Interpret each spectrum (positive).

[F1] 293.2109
1. [55.0551:25] (C4H7+)
2. [57.0343:26] (C3H5O+)
3. [57.0707:15] (C4H9+)
4. [67.0551:73] (C5H7+)
5. [69.0708:50] (C5H9+)
6. [79.0550:60] (C6H7+)
7. [81.0344:11] (C5H5O+)
8. [81.0705:91] (C6H9+)
9. [83.0860:16] (C6H11+)
10. [85.0655:10] (C5H9O+)
11. [91.0548:42] (C7H7+)
12. [93.0703:53] (C7H9+)
13. [95.0498:14] (C6H7O+)
14. [95.0860:70] (C7H11+)
15. [97.0654:14] (C6H9O+)
16. [105.0703:32] (C8H9+)
17. [107.0860:35] (C8H11+)
18. [109.0651:25] (C7H9O+)
19. [109.1016:25] (C8H13+)
20. [111.0443:19] (C6H7O2+)
21. [117.0702:17] (C9H9+)
22. [119.0860:32] (C9H11+)
23. [121.1015:25] (C9H13+)
24. [123.0805:16] (C8H11O+)
25. [131.0858:27] (C10H11+)
26. [133.1012:20] (C10H13+)
27. [135.1170:15] (C10H15+)
28. [137.0962:26] (C9H13O+)
29. [145.1015:21] (C11H13+)
30. [147.1168:19] (C11H15+)
31. [149.0961:16] (C10H13O+)
32. [173.1326:11] (C13H17+)
33. [197.0726:20]
34. [219.1745:98] (C15H23O+ loss of C3H6O2)
35. [275.2006:64] (C18H27O2+ loss of H2O)
36. [293.2105:100] (C18H29O3+ (precursor))
Interpretation: The ion is C18H29O3+. Class: Fatty Acyls. Energy setting: 27.5.

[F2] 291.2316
1. [53.0394:6] (C4H5+)
2. [55.0551:20] (C4H7+)
3. [67.0550:39] (C5H7+)
4. [69.0706:18] (C5H9+)
5. [79.0549:72] (C6H7+)
6. [81.0705:53] (C6H9+)
7. [83.0861:10] (C6H11+)
8. [85.0653:5] (C5H9O+)
9. [91.0548:27] (C7H7+)
10. [93.0704:100] (C7H9+)
11. [95.0497:11] (C6H7O+)
12. [95.0860:35] (C7H11+)
13. [97.1015:5] (C7H13+)
14. [105.0703:23] (C8H9+)
15. [107.0859:58] (C8H11+)
16. [109.0653:6] (C7H9O+)
17. [109.1016:13] (C8H13+)
18. [117.0701:5] (C9H9+)
19. [119.0857:16] (C9H11+)
20. [121.1014:41] (C9H13+)
21. [131.0855:7] (C10H11+)
22. [133.1013:15] (C10H13+)
23. [135.0806:6] (C9H11O+)
24. [135.1168:52] (C10H15+)
25. [143.0853:5] (C11H11+)
26. [145.1012:7] (C11H13+)
27. [147.1168:9] (C11H15+)
28. [149.1324:35] (C11H17+)
29. [161.1324:8] (C12H17+)
30. [163.1118:5] (C11H15O+)
31. [163.1481:10] (C12H19+)
32. [175.1482:6] (C13H19+)
33. [185.1326:5]
34. [249.1842:6]
35. [259.2061:9] (C18H27O+ loss of CH4O)
36. [291.2315:53] (C19H31O2+ (precursor))
Interpretation: The ion is C19H31O2+. Class: Fatty Acyls. Energy setting: 27.5.

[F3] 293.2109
1. [55.0186:6] (C3H3O+)
2. [55.0552:14] (C4H7+)
3. [67.0550:33] (C5H7+)
4. [69.0341:5] (C4H5O+)
5. [69.0707:34] (C5H9+)
6. [79.0550:21] (C6H7+)
7. [81.0705:35] (C6H9+)
8. [83.0500:7] (C5H7O+)
9. [83.0861:8] (C6H11+)
10. [91.0546:20] (C7H7+)
11. [93.0705:27] (C7H9+)
12. [95.0496:8] (C6H7O+)
13. [95.0862:23] (C7H11+)
14. [97.1014:5] (C7H13+)
15. [105.0704:29] (C8H9+)
16. [107.0496:6] (C7H7O+)
17. [107.0857:13] (C8H11+)
18. [109.0652:13] (C7H9O+)
19. [109.1016:12] (C8H13+)
20. [117.0700:6] (C9H9+)
21. [119.0855:14] (C9H11+)
22. [121.0650:13] (C8H9O+)
23. [121.1014:10] (C9H13+)
24. [123.0804:5] (C8H11O+)
25. [131.0855:13] (C10H11+)
26. [133.1012:19] (C10H13+)
27. [135.1169:5] (C10H15+)
28. [145.1014:13] (C11H13+)
29. [147.1167:12] (C11H15+)
30. [151.1119:9] (C10H15O+)
31. [159.1167:9] (C12H15+)
32. [163.1118:6] (C11H15O+)
33. [173.1327:7] (C13H17+)
34. [257.1900:18] (C18H25O+ loss of 2 H2O)
35. [275.2007:100] (C18H27O2+ loss of H2O)
36. [293.2111:23] (C18H29O3+ (precursor))
Interpretation: C18H29O3+; most likely C18H28O3 as [M+H]+. No structure assigned. Class: Fatty Acyls. Energy setting: 27.5.

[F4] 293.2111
1. [53.0395:9] (C4H5+)
2. [55.0552:36] (C4H7+)
3. [57.0344:13] (C3H5O+)
4. [57.0708:10] (C4H9+)
5. [67.0551:58] (C5H7+)
6. [69.0342:14] (C4H5O+)
7. [69.0708:50] (C5H9+)
8. [71.0499:10] (C4H7O+)
9. [79.0551:49] (C6H7+)
10. [81.0342:13] (C5H5O+)
11. [81.0706:100] (C6H9+)
12. [83.0864:24] (C6H11+)
13. [91.0549:34] (C7H7+)
14. [93.0706:34] (C7H9+)
15. [95.0498:16] (C6H7O+)
16. [95.0863:34] (C7H11+)
17. [97.0654:11] (C6H9O+)
18. [97.1017:12] (C7H13+)
19. [105.0705:39] (C8H9+)
20. [107.0861:32] (C8H11+)
21. [109.0651:39] (C7H9O+)
22. [109.1014:18] (C8H13+)
23. [119.0861:28] (C9H11+)
24. [121.1015:17] (C9H13+)
25. [123.0807:24] (C8H11O+)
26. [125.0963:10] (C8H13O+)
27. [131.0855:23] (C10H11+)
28. [133.1016:20] (C10H13+)
29. [145.1014:16] (C11H13+)
30. [147.1166:19] (C11H15+)
31. [149.0964:12] (C10H13O+)
32. [159.1168:14] (C12H15+)
33. [163.1120:11] (C11H15O+)
34. [165.1282:10] (C11H17O+)
35. [275.2014:64] (C18H27O2+ loss of H2O)
36. [293.2111:50] (C18H29O3+ (precursor))
Interpretation: The ion is C18H29O3+. Class: Fatty Acyls. Energy setting: 27.5.

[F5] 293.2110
1. [55.0186:1] (C3H3O+)
2. [55.0551:3] (C4H7+)
3. [57.0706:1] (C4H9+)
4. [67.0551:4] (C5H7+)
5. [69.0706:2] (C5H9+)
6. [71.0862:1] (C5H11+)
7. [79.0550:4] (C6H7+)
8. [81.0340:1] (C5H5O+)
9. [81.0705:3] (C6H9+)
10. [83.0497:1] (C5H7O+)
11. [83.0864:2] (C6H11+)
12. [91.0548:2] (C7H7+)
13. [93.0705:2] (C7H9+)
14. [95.0497:6] (C6H7O+)
15. [95.0860:2] (C7H11+)
16. [97.1016:1] (C7H13+)
17. [105.0703:2] (C8H9+)
18. [107.0495:4] (C7H7O+)
19. [107.0857:1] (C8H11+)
20. [108.0574:2] (C7H8O+•)
21. [109.0655:2] (C7H9O+)
22. [117.0700:1] (C9H9+)
23. [119.0857:1] (C9H11+)
24. [121.0650:8] (C8H9O+)
25. [121.1017:1] (C9H13+)
26. [131.0856:1] (C10H11+)
27. [135.0803:1] (C9H11O+)
28. [149.0960:1] (C10H13O+)
29. [151.1118:1] (C10H15O+)
30. [164.1196:2] (C11H16O+•)
31. [165.1275:2] (C11H17O+)
32. [177.1271:2] (C12H17O+)
33. [237.1124:1]
34. [237.1484:1] (C14H21O3+ loss of C4H8)
35. [275.2010:2] (C18H27O2+ loss of H2O)
36. [293.2111:100] (C18H29O3+ (precursor))
Interpretation: The ion is C18H29O3+. Energy setting: 27.5.

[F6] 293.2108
1. [55.0187:14] (C3H3O+)
2. [55.0550:24] (C4H7+)
3. [67.0551:44] (C5H7+)
4. [69.0707:27] (C5H9+)
5. [79.0549:41] (C6H7+)
6. [81.0705:70] (C6H9+)
7. [83.0497:8] (C5H7O+)
8. [83.0862:17] (C6H11+)
9. [91.0549:26] (C7H7+)
10. [93.0704:29] (C7H9+)
11. [95.0496:15] (C6H7O+)
12. [95.0861:30] (C7H11+)
13. [97.0652:17] (C6H9O+)
14. [97.1016:9] (C7H13+)
15. [105.0703:40] (C8H9+)
16. [107.0496:11] (C7H7O+)
17. [107.0859:37] (C8H11+)
18. [109.0652:20] (C7H9O+)
19. [109.1015:16] (C8H13+)
20. [119.0858:24] (C9H11+)
21. [121.1013:18] (C9H13+)
22. [123.0801:12] (C8H11O+)
23. [125.0964:10] (C8H13O+)
24. [131.0856:16] (C10H11+)
25. [133.1013:24] (C10H13+)
26. [135.1169:10] (C10H15+)
27. [137.0960:9] (C9H13O+)
28. [145.1011:16] (C11H13+)
29. [147.1168:19] (C11H15+)
30. [149.0961:17] (C10H13O+)
31. [159.1172:11] (C12H15+)
32. [163.1118:13] (C11H15O+)
33. [247.2059:11] (C17H27O+ loss of CH2O2)
34. [257.1909:15] (C18H25O+ loss of 2 H2O)
35. [275.2004:100] (C18H27O2+ loss of H2O)
36. [293.2117:32] (C18H29O3+ (precursor))
Interpretation: The ion is C18H29O3+. Class: Fatty Acyls. Energy setting: 27.5.

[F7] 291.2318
1. [53.0394:4] (C4H5+)
2. [55.0551:19] (C4H7+)
3. [67.0550:35] (C5H7+)
4. [69.0706:16] (C5H9+)
5. [79.0549:67] (C6H7+)
6. [81.0706:40] (C6H9+)
7. [83.0861:9] (C6H11+)
8. [85.0653:4] (C5H9O+)
9. [91.0548:28] (C7H7+)
10. [93.0704:100] (C7H9+)
11. [95.0496:10] (C6H7O+)
12. [95.0861:31] (C7H11+)
13. [97.1015:5] (C7H13+)
14. [105.0702:19] (C8H9+)
15. [107.0496:8] (C7H7O+)
16. [107.0859:58] (C8H11+)
17. [109.1015:21] (C8H13+)
18. [119.0858:19] (C9H11+)
19. [121.1014:49] (C9H13+)
20. [123.1171:5] (C9H15+)
21. [131.0858:8] (C10H11+)
22. [133.1013:17] (C10H13+)
23. [135.1169:45] (C10H15+)
24. [145.1010:6] (C11H13+)
25. [147.1169:11] (C11H15+)
26. [149.0956:5] (C10H13O+)
27. [149.1326:27] (C11H17+)
28. [159.1167:6] (C12H15+)
29. [161.1326:11] (C12H17+)
30. [163.1114:5] (C11H15O+)
31. [163.1490:8] (C12H19+)
32. [241.1943:5]
33. [259.2053:9]
34. [291.2314:72] (C19H31O2+ (precursor))
Interpretation: The ion is C19H31O2+. Class: Fatty Acyls. Energy setting: 27.5.

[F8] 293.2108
1. [55.0186:18] (C3H3O+)
2. [55.0551:67] (C4H7+)
3. [57.0708:30] (C4H9+)
4. [67.0550:54] (C5H7+)
5. [69.0706:86] (C5H9+)
6. [70.0131:12]
7. [79.0549:97] (C6H7+)
8. [81.0705:31] (C6H9+)
9. [83.0498:16] (C5H7O+)
10. [83.0862:25] (C6H11+)
11. [91.0548:36] (C7H7+)
12. [93.0704:45] (C7H9+)
13. [95.0495:15] (C6H7O+)
14. [95.0861:12] (C7H11+)
15. [97.0651:19] (C6H9O+)
16. [97.1017:34] (C7H13+)
17. [105.0702:33] (C8H9+)
18. [107.0495:51] (C7H7O+)
19. [107.0859:76] (C8H11+)
20. [109.1017:26] (C8H13+)
21. [115.0757:26] (C6H11O2+)
22. [119.0856:20] (C9H11+)
23. [121.1012:20] (C9H13+)
24. [125.0963:41] (C8H13O+)
25. [129.0100:13]
26. [131.0856:12] (C10H11+)
27. [133.1013:26] (C10H13+)
28. [141.0100:16]
29. [145.1010:11] (C11H13+)
30. [147.1169:15] (C11H15+)
31. [149.0961:100] (C10H13O+)
32. [189.1115:24]
33. [197.0727:59]
34. [229.1954:10] (C17H25+ loss of CH2O2 + H2O)
35. [257.1900:26] (C18H25O+ loss of 2 H2O)
36. [275.2006:96] (C18H27O2+ loss of H2O)
Interpretation: The ion is C18H29O3+. Class: Fatty Acyls. Energy setting: 27.5.

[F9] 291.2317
1. [53.0393:6] (C4H5+)
2. [55.0551:23] (C4H7+)
3. [67.0550:46] (C5H7+)
4. [69.0707:19] (C5H9+)
5. [79.0549:82] (C6H7+)
6. [81.0705:56] (C6H9+)
7. [83.0862:14] (C6H11+)
8. [91.0547:32] (C7H7+)
9. [93.0704:100] (C7H9+)
10. [95.0496:9] (C6H7O+)
11. [95.0860:38] (C7H11+)
12. [105.0703:21] (C8H9+)
13. [107.0859:63] (C8H11+)
14. [109.0651:9] (C7H9O+)
15. [109.1015:19] (C8H13+)
16. [117.0703:6] (C9H9+)
17. [119.0857:19] (C9H11+)
18. [121.1014:49] (C9H13+)
19. [123.0805:6] (C8H11O+)
20. [123.1170:5] (C9H15+)
21. [131.0858:11] (C10H11+)
22. [133.1010:16] (C10H13+)
23. [135.0807:7] (C9H11O+)
24. [135.1168:61] (C10H15+)
25. [145.1016:6] (C11H13+)
26. [147.1166:12] (C11H15+)
27. [149.0965:7] (C10H13O+)
28. [149.1324:39] (C11H17+)
29. [159.1166:5] (C12H15+)
30. [161.1329:9] (C12H17+)
31. [163.1483:13] (C12H19+)
32. [175.1482:5] (C13H19+)
33. [189.1275:5] (C13H17O+)
34. [241.1940:6]
35. [259.2061:11] (C18H27O+ loss of CH4O)
36. [291.2313:61] (C19H31O2+ (precursor))
Interpretation: The ion is C19H31O2+. Class: Fatty Acyls. Energy setting: 27.5.

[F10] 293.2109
1. [55.0187:11] (C3H3O+)
2. [55.0551:24] (C4H7+)
3. [57.0708:43] (C4H9+)
4. [67.0551:57] (C5H7+)
5. [69.0707:75] (C5H9+)
6. [71.0863:14] (C5H11+)
7. [79.0549:42] (C6H7+)
8. [81.0343:28] (C5H5O+)
9. [81.0706:63] (C6H9+)
10. [83.0862:12] (C6H11+)
11. [91.0548:33] (C7H7+)
12. [93.0704:38] (C7H9+)
13. [95.0498:44] (C6H7O+)
14. [95.0860:46] (C7H11+)
15. [97.0654:11] (C6H9O+)
16. [105.0703:32] (C8H9+)
17. [107.0498:12] (C7H7O+)
18. [107.0858:27] (C8H11+)
19. [109.0652:19] (C7H9O+)
20. [109.1017:17] (C8H13+)
21. [115.0759:14] (C6H11O2+)
22. [117.0705:12] (C9H9+)
23. [119.0858:17] (C9H11+)
24. [121.0651:14] (C8H9O+)
25. [121.1015:18] (C9H13+)
26. [131.0857:16] (C10H11+)
27. [133.1012:24] (C10H13+)
28. [145.1012:18] (C11H13+)
29. [147.1169:14] (C11H15+)
30. [151.1118:100] (C10H15O+)
31. [197.0730:38]
32. [209.1172:17] (C12H17O3+ loss of C6H12)
33. [237.1115:25]
34. [257.1900:14] (C18H25O+ loss of 2 H2O)
35. [275.2005:73] (C18H27O2+ loss of H2O)
36. [293.2111:75] (C18H29O3+ (precursor))
Interpretation: The ion is C18H29O3+. Class: Fatty Acyls. Energy setting: 27.5.

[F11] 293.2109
1. [55.0187:17] (C3H3O+)
2. [55.0551:26] (C4H7+)
3. [57.0707:27] (C4H9+)
4. [67.0550:33] (C5H7+)
5. [69.0706:100] (C5H9+)
6. [79.0549:47] (C6H7+)
7. [81.0705:30] (C6H9+)
8. [83.0861:11] (C6H11+)
9. [91.0547:27] (C7H7+)
10. [93.0704:35] (C7H9+)
11. [95.0498:10] (C6H7O+)
12. [95.0860:18] (C7H11+)
13. [97.0653:21] (C6H9O+)
14. [97.1017:16] (C7H13+)
15. [105.0703:28] (C8H9+)
16. [107.0496:10] (C7H7O+)
17. [107.0859:66] (C8H11+)
18. [109.1015:12] (C8H13+)
19. [115.0757:19] (C6H11O2+)
20. [119.0857:13] (C9H11+)
21. [121.1014:13] (C9H13+)
22. [125.0961:10] (C8H13O+)
23. [129.0103:12]
24. [131.0856:12] (C10H11+)
25. [133.1012:17] (C10H13+)
26. [135.1170:11] (C10H15+)
27. [141.0100:15]
28. [145.1009:10] (C11H13+)
29. [147.1170:12] (C11H15+)
30. [149.0963:16] (C10H13O+)
31. [159.1172:10] (C12H15+)
32. [189.1120:9]
33. [197.0728:59]
34. [257.1898:9] (C18H25O+ loss of 2 H2O)
35. [275.2002:77]
36. [293.2112:22] (C18H29O3+ (precursor))
Interpretation: The ion is C18H29O3+. Energy setting: 27.5.

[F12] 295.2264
1. [53.0393:12] (C4H5+)
2. [55.0550:24] (C4H7+)
3. [57.0707:27] (C4H9+)
4. [67.0550:47] (C5H7+)
5. [69.0707:100] (C5H9+)
6. [70.0742:14]
7. [79.0549:30] (C6H7+)
8. [81.0341:61] (C5H5O+)
9. [81.0705:53] (C6H9+)
10. [83.0499:15] (C5H7O+)
11. [83.0862:10] (C6H11+)
12. [91.0546:19] (C7H7+)
13. [93.0703:34] (C7H9+)
14. [95.0496:32] (C6H7O+)
15. [95.0860:16] (C7H11+)
16. [97.1015:9] (C7H13+)
17. [105.0701:17] (C8H9+)
18. [107.0859:20] (C8H11+)
19. [109.1015:14] (C8H13+)
20. [115.0756:24] (C6H11O2+)
21. [119.0857:12] (C9H11+)
22. [121.1011:10] (C9H13+)
23. [123.1172:7] (C9H15+)
24. [133.1014:14] (C10H13+)
25. [135.1167:9] (C10H15+)
26. [141.0108:7]
27. [147.1164:11] (C11H15+)
28. [151.1117:42] (C10H15O+)
29. [161.1325:12] (C12H17+)
30. [165.1270:11] (C11H17O+)
31. [197.0722:8]
32. [198.0763:26]
33. [199.0698:31]
34. [231.2109:10] (C17H27+ loss of CH2O2 + H2O)
35. [259.2054:8] (C18H27O+ loss of 2 H2O)
36. [277.2162:69] (C18H29O2+ loss of H2O)
Interpretation: The ion is C18H31O3+. Energy setting: 27.5.

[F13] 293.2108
1. [55.0187:26] (C3H3O+)
2. [55.0550:25] (C4H7+)
3. [57.0707:34] (C4H9+)
4. [67.0550:27] (C5H7+)
5. [69.0706:100] (C5H9+)
6. [70.0406:10]
7. [79.0548:38] (C6H7+)
8. [81.0705:24] (C6H9+)
9. [83.0493:14] (C5H7O+)
10. [83.0863:12] (C6H11+)
11. [91.0547:26] (C7H7+)
12. [93.0704:23] (C7H9+)
13. [95.0498:11] (C6H7O+)
14. [95.0860:19] (C7H11+)
15. [97.0651:23] (C6H9O+)
16. [97.1017:13] (C7H13+)
17. [105.0703:27] (C8H9+)
18. [107.0493:10] (C7H7O+)
19. [107.0858:64] (C8H11+)
20. [115.0756:26] (C6H11O2+)
21. [119.0856:20] (C9H11+)
22. [121.1013:11] (C9H13+)
23. [125.0961:14] (C8H13O+)
24. [126.9945:14]
25. [129.0104:12]
26. [131.0857:10] (C10H11+)
27. [133.1011:14] (C10H13+)
28. [141.0102:15]
29. [149.0962:23] (C10H13O+)
30. [152.0816:55]
31. [159.1171:11] (C12H15+)
32. [167.1054:44]
33. [197.0725:61]
34. [257.1904:10] (C18H25O+ loss of 2 H2O)
35. [275.2003:92] (C18H27O2+ loss of H2O)
36. [293.2101:18] (C18H29O3+ (precursor))
Interpretation: The ion is C18H29O3+. Energy setting: 27.5.

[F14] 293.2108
1. [55.0186:9] (C3H3O+)
2. [55.0551:37] (C4H7+)
3. [67.0550:42] (C5H7+)
4. [69.0706:17] (C5H9+)
5. [79.0550:68] (C6H7+)
6. [81.0706:41] (C6H9+)
7. [83.0860:19] (C6H11+)
8. [91.0548:42] (C7H7+)
9. [93.0703:46] (C7H9+)
10. [95.0498:56] (C6H7O+)
11. [95.0860:35] (C7H11+)
12. [97.0651:14] (C6H9O+)
13. [97.1017:14] (C7H13+)
14. [105.0703:56] (C8H9+)
15. [107.0860:99] (C8H11+)
16. [109.0651:20] (C7H9O+)
17. [109.1013:12] (C8H13+)
18. [117.0699:11] (C9H9+)
19. [119.0859:38] (C9H11+)
20. [121.1013:21] (C9H13+)
21. [125.0962:15] (C8H13O+)
22. [131.0859:24] (C10H11+)
23. [133.1013:26] (C10H13+)
24. [145.1013:23] (C11H13+)
25. [147.1169:19] (C11H15+)
26. [149.0964:24] (C10H13O+)
27. [159.1169:16] (C12H15+)
28. [161.1332:10] (C12H17+)
29. [163.1116:14] (C11H15O+)
30. [185.1318:10]
31. [219.1745:28] (C15H23O+ loss of C3H6O2)
32. [223.1327:18] (C13H19O3+ loss of C5H10)
33. [239.1801:12] (C18H23+ loss of 3 H2O)
34. [257.1903:14] (C18H25O+ loss of 2 H2O)
35. [275.2007:100] (C18H27O2+ loss of H2O)
36. [293.2112:49] (C18H29O3+ (precursor))
Interpretation: The ion is C18H29O3+. Energy setting: 27.5.

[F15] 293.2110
1. [55.0551:24] (C4H7+)
2. [57.0344:10] (C3H5O+)
3. [67.0550:29] (C5H7+)
4. [69.0706:11] (C5H9+)
5. [79.0549:48] (C6H7+)
6. [81.0706:24] (C6H9+)
7. [83.0862:16] (C6H11+)
8. [91.0548:43] (C7H7+)
9. [93.0704:39] (C7H9+)
10. [95.0498:9] (C6H7O+)
11. [95.0860:19] (C7H11+)
12. [97.0653:8] (C6H9O+)
13. [97.1016:12] (C7H13+)
14. [105.0703:49] (C8H9+)
15. [107.0859:100] (C8H11+)
16. [109.0651:18] (C7H9O+)
17. [117.0702:8] (C9H9+)
18. [119.0857:31] (C9H11+)
19. [121.1016:14] (C9H13+)
20. [125.0963:12] (C8H13O+)
21. [131.0858:14] (C10H11+)
22. [133.1010:22] (C10H13+)
23. [135.1172:8] (C10H15+)
24. [145.1011:16] (C11H13+)
25. [147.1168:20] (C11H15+)
26. [149.0960:17] (C10H13O+)
27. [159.1167:17] (C12H15+)
28. [163.1121:8] (C11H15O+)
29. [185.1330:8]
30. [189.1120:8]
31. [203.1432:9] (C14H19O+ loss of C4H10O2)
32. [219.1745:25] (C15H23O+ loss of C3H6O2)
33. [221.1537:9] (C14H21O2+ loss of C4H8O)
34. [257.1900:14] (C18H25O+ loss of 2 H2O)
35. [275.2006:88] (C18H27O2+ loss of H2O)
36. [293.2098:14] (C18H29O3+ (precursor))
Interpretation: The ion is C18H29O3+. Class: Fatty Acyls. Energy setting: 27.5.

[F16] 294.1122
1. [69.0707:5] (C5H9+)
2. [107.0495:16] (C7H7O+)
3. [130.0652:100] (C9H8N+)
4. [154.0650:5] (C11H8N+)
5. [158.0600:6] (C10H8NO+)
6. [206.0964:12] (C15H12N+ loss of C3H4O3)
7. [234.0912:26] (C16H12NO+ loss of C2H4O2)
8. [248.1069:4] (C17H14NO+ loss of CH2O2)
9. [294.1130:8] (C18H16NO3+ (precursor))
Interpretation: C18H16NO3+; most likely C18H15NO3 as [M+H]+. No structure assigned. Energy setting: 27.5.

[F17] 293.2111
1. [55.0187:15] (C3H3O+)
2. [55.0551:15] (C4H7+)
3. [57.0708:6] (C4H9+)
4. [67.0551:25] (C5H7+)
5. [69.0707:22] (C5H9+)
6. [71.0500:7] (C4H7O+)
7. [79.0550:21] (C6H7+)
8. [81.0706:27] (C6H9+)
9. [86.0970:17]
10. [91.0548:19] (C7H7+)
11. [93.0704:16] (C7H9+)
12. [95.0498:7] (C6H7O+)
13. [95.0861:20] (C7H11+)
14. [97.0654:5] (C6H9O+)
15. [105.0703:15] (C8H9+)
16. [107.0496:19] (C7H7O+)
17. [107.0859:19] (C8H11+)
18. [109.0651:5] (C7H9O+)
19. [109.1015:8] (C8H13+)
20. [119.0858:10] (C9H11+)
21. [120.0811:17]
22. [121.1015:6] (C9H13+)
23. [123.0807:13] (C8H11O+)
24. [131.0855:5] (C10H11+)
25. [133.1015:7] (C10H13+)
26. [137.0962:100] (C9H13O+)
27. [146.0603:5]
28. [147.1170:7] (C11H15+)
29. [151.1118:9] (C10H15O+)
30. [165.1277:9] (C11H17O+)
31. [180.1021:9]
32. [188.0708:8]
33. [197.0727:10]
34. [251.1642:5] (C15H23O3+ loss of C3H6)
35. [275.2004:13] (C18H27O2+ loss of H2O)
36. [293.2111:52] (C18H29O3+ (precursor))
Interpretation: Precursor ion composition C18H29O3+; no structure assigned. Energy setting: 27.5.

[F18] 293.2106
1. [55.0551:21] (C4H7+)
2. [57.0344:13] (C3H5O+)
3. [67.0551:27] (C5H7+)
4. [69.0707:20] (C5H9+)
5. [79.0548:49] (C6H7+)
6. [81.0705:27] (C6H9+)
7. [83.0862:17] (C6H11+)
8. [91.0547:41] (C7H7+)
9. [93.0703:38] (C7H9+)
10. [95.0494:10] (C6H7O+)
11. [95.0859:20] (C7H11+)
12. [97.1016:15] (C7H13+)
13. [105.0702:50] (C8H9+)
14. [107.0858:100] (C8H11+)
15. [109.0649:15] (C7H9O+)
16. [117.0698:8] (C9H9+)
17. [119.0856:28] (C9H11+)
18. [121.1013:13] (C9H13+)
19. [125.0960:11] (C8H13O+)
20. [131.0854:17] (C10H11+)
21. [133.1013:20] (C10H13+)
22. [145.1010:17] (C11H13+)
23. [147.1170:14] (C11H15+)
24. [149.0124:12]
25. [149.0959:14] (C10H13O+)
26. [159.1166:15] (C12H15+)
27. [161.1325:9] (C12H17+)
28. [185.1320:12]
29. [189.1115:10]
30. [203.1422:12]
31. [219.1743:16] (C15H23O+ loss of C3H6O2)
32. [221.1530:13]
33. [239.1793:8] (C18H23+ loss of 3 H2O)
34. [257.1896:14]
35. [275.2004:93] (C18H27O2+ loss of H2O)
36. [293.2103:11] (C18H29O3+ (precursor))
Interpretation: The ion is C18H29O3+. Energy setting: 27.5.

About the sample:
Study organism: Cucurbita moschata
Mass spectrometer: Q Exactive
Project: Reference metabolome of Cucurbita moschata, several tissues, redundant spectra removed
